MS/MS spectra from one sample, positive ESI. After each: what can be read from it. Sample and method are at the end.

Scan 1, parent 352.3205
strong (>30%): 121.100 119.084 109.100 [C8H13+] 95.086 [C7H11+] 83.086 [C6H11+] 81.070 [C6H9+] 67.055 [C5H7+]
medium (5-30%): 335.293 [C22H39O2+] 219.207 161.132 [C12H17+] 159.118 137.132 [C10H17+] 135.114 113.061 111.117 [C8H15+] 110.101 105.068 97.100 91.063 81.032 69.069 43.054 [C3H7+]
Assignment: The ion is C22H42NO2+. Eluted at 6122 s.

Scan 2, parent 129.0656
strong (>30%): 129.065 [C5H9N2O2+ (precursor)] 84.069 56.050 [C3H6N+] 40.970
medium (5-30%): 86.963 85.076 [C4H9N2+] 84.960 83.060 [C4H7N2+] 73.076 [C3H9N2+] 72.044 [C3H6NO+] 71.950 57.056 44.049 [C2H6N+]
weak (<5%): 111.056 77.038 68.050 53.979
Assignment: The ion is C5H9N2O2+. Eluted at 3805 s.
Candidates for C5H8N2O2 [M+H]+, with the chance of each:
  imidazolidine-1,3-dicarbaldehyde, O=CN1CCN(C=O)C1 (7%)
  2-(2,3-dihydro-1H-imidazol-4-yl)acetic acid, O=C(O)CC1=CNCN1 (6%)
  2-(4,5-dihydroimidazol-1-yl)acetic acid, O=C(O)CN1C=NCC1 (in silico) (4%)
  something else (83%)

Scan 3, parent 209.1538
strong (>30%): 151.111 [C10H15O+] 97.064 [C6H9O+] 93.070 [C7H9+] 91.053 [C7H7+] 81.069 [C6H9+] 69.070 [C5H9+] 57.032 44.014
medium (5-30%): 209.154 [C13H21O2+ (precursor)] 173.129 163.122 153.066 150.063 149.092 135.078 120.042 111.042 107.084 105.071 95.085 [C7H11+] 67.053 41.039 [C3H5+]
Assignment: The ion is C13H21O2+. Eluted at 6325 s.
Candidates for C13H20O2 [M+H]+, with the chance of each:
  CC(=O)C=CC12OC1(C)CCCC2(C)C (12%)
  Carvyl propionate, C=C(C)C1CC=C(C)C(OC(=O)CC)C1 (8%)
  CC1CC=C2C(C)(C)CC(=O)CC2(C)O1 (5%)
  CC1(C)OC1CCC1=CCCC(C=O)C1 (5%)
  1,8(10)-p-Menthadien-9-yl propanoate, C=C(COC(=O)CC)C1CC=C(C)CC1 (4%)
  something else (66%)

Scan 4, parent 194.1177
strong (>30%): 135.044 [C8H7O2+]
medium (5-30%): 194.118 [C11H16NO2+ (precursor)] 95.083 79.053 [C6H7+] 58.066 [C3H8N+]
Assignment: The ion is C11H16NO2+. Eluted at 3171 s.

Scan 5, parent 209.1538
strong (>30%): 133.101 [C10H13+] 121.100 81.070 [C6H9+] 55.055
medium (5-30%): 179.086 163.145 131.086 [C10H11+] 119.083 117.068 115.075 [C6H11O2+] 95.112 83.085 [C6H11+] 83.051 79.056 69.069 [C5H9+] 69.034 [C4H5O+] 67.053 57.071 [C4H9+] 57.033 [C3H5O+] 55.016
Assignment: The ion is C13H21O2+. Eluted at 6416 s.
Candidates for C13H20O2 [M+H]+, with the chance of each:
  CC(=O)C=CC12OC1(C)CCCC2(C)C (36%)
  something else (64%)

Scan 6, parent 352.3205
strong (>30%): 142.159 123.081 [C8H11O+] 109.101 [C8H13+] 95.086 [C7H11+]
medium (5-30%): 335.290 299.273 [C22H35+] 280.232 278.169 237.182 224.196 165.128 [C11H17O+] 133.086 131.082 123.112 121.103 99.081 [C6H11O+] 85.100 [C6H13+] 83.086 [C6H11+] 82.071 69.069 [C5H9+] 67.054 [C5H7+] 55.054 [C4H7+]
Assignment: The ion is C22H42NO2+. Eluted at 6218 s.

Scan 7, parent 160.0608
strong (>30%): 114.055 [C5H8NO2+] 88.039 [C3H6NO2+] 86.060 [C4H8NO+] 60.044 [C2H6NO+] 56.050 [C3H6N+]
medium (5-30%): 132.067 102.053 82.002 74.059 45.034 [C2H5O+]
weak (<5%): 88.067
Assignment: Likely formula C6H9NO4 ([M+H]+, ion C6H10NO4+). Likely class: Carboxylic acids and derivatives. Eluted at 3190 s.
Candidates, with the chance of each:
  2-(2-oxomorpholin-4-yl)acetic acid, O=C(O)CN1CCOC(=O)C1 as [M+H]+ (16%)
  N-(2-hydroxyethyl)iminodiacetic acid, O=C(O)CN(CCO)CC(=O)O as [M+H-H2O]+ (16%)
  4-(2-hydroxyethyl)morpholine-2,5-dione, O=C1CN(CCO)C(=O)CO1 as [M+H]+ (7%)
  something else (61%)

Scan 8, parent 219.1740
strong (>30%): 219.173 [C15H23O+ (precursor)] 57.070 [C4H9+]
medium (5-30%): 163.111 [C11H15O+] 149.095 [C10H13O+] 105.066 88.073
weak (<5%): 57.900
Assignment: Likely formula C15H22O ([M+H]+, ion C15H23O+). Eluted at 6721 s.

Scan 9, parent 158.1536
strong (>30%): 102.091 [C5H12NO+] 57.070 [C4H9+] 46.029 [CH4NO+] 41.039 [C3H5+]
medium (5-30%): 158.151 112.107 85.077 79.053
weak (<5%): 116.989 102.125 74.060 41.066
Assignment: Likely formula C9H19NO ([M+H]+, ion C9H20NO+). Likely class: Carboxylic acids and derivatives. Eluted at 6530 s.

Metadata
Organism or sample type: Homo sapiens
MS platform: 6545 Q-TOF LC/MS
Dose: 10 uL injection
Data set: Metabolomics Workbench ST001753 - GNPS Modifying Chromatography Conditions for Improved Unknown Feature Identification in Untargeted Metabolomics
Tags: GNPS
